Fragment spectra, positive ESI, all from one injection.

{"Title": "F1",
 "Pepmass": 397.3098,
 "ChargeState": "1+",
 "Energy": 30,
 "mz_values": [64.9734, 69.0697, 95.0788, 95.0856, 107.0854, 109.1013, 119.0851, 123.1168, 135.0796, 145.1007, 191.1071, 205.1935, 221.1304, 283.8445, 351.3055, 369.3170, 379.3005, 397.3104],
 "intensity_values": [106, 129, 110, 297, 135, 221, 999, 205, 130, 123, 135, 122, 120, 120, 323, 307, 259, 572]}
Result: Composition C27H41O2+; not identified further. (p = 0.99). Retention 213 s.
Peaks: 69.0697: C5H9+; 95.0856: C7H11+; 107.0854: C8H11+; 109.1013: C8H13+; 119.0851: C9H11+; 123.1168: C9H15+; 135.0796: C9H11O+; 145.1007: C11H13+; 191.1071: C12H15O2+; 397.3104: C27H41O2+ (precursor)

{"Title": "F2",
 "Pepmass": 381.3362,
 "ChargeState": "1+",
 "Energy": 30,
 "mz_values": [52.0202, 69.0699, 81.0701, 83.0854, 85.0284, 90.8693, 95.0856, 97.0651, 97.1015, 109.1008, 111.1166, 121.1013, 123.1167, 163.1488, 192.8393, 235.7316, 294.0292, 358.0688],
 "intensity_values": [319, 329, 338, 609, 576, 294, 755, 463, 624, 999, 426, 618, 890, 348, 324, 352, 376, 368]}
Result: Composition C24H45O3+; not identified further. (p = 0.97). Retention 218 s.
Peaks: 69.0699: C5H9+; 81.0701: C6H9+; 83.0854: C6H11+; 85.0284: C4H5O2+; 95.0856: C7H11+; 97.0651: C6H9O+; 97.1015: C7H13+; 109.1008: C8H13+; 111.1166: C8H15+; 121.1013: C9H13+; 123.1167: C9H15+; 163.1488: C12H19+

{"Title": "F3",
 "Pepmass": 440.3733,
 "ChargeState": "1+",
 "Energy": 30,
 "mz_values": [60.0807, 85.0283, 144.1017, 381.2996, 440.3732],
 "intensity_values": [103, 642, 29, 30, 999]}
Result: Lipid: CAR 19:1 (C26H49NO4, [M+H]+). Double-bond position and branching are not determined. Retention 219 s.
Peaks: 60.0807: C3H10N+; 85.0283: C4H5O2+; 144.1017: C7H14NO2+; 381.2996: C23H41O4+; 440.3732: C26H50NO4+ (precursor)

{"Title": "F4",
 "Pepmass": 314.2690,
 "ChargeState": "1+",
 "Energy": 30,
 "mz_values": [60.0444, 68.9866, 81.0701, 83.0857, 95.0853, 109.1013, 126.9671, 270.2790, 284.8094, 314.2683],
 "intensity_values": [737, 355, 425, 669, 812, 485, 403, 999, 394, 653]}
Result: Tentative composition C18H36NO3+. (p = 0.76). Retention 215 s.
Peaks: 60.0444: C2H6NO+; 81.0701: C6H9+; 83.0857: C6H11+; 95.0853: C7H11+; 109.1013: C8H13+; 270.2790: C17H36NO+; 314.2683: C18H36NO3+ (precursor)

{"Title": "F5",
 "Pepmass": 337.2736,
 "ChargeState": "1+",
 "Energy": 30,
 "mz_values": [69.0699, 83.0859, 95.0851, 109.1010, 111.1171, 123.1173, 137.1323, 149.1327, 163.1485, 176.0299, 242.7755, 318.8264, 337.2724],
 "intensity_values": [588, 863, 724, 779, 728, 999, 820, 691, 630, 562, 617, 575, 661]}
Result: Composition C21H37O3+; not identified further. May be an in-source fragment. (p = 0.97). Retention 213 s.
Peaks: 69.0699: C5H9+; 83.0859: C6H11+; 95.0851: C7H11+; 109.1010: C8H13+; 111.1171: C8H15+; 123.1173: C9H15+; 137.1323: C10H17+; 149.1327: C11H17+; 163.1485: C12H19+; 337.2724: C21H37O3+ (precursor)

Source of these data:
Sample origin: Caenorhabditis elegans
Acquired on: Thermo Orbitrap ID-X Tribrid
Run details: medium: NGM plates with OP50, 51 mM NaCl; genotype: wild type; method: positive mode lipidomics, C18; time: day 1 adult; material: whole worms (day 1 adults); chromatography: Reversed phase; Thermo Accucore Vanquish C18+ UHPLC (100 x 2.1mm, 1.5um)
Project: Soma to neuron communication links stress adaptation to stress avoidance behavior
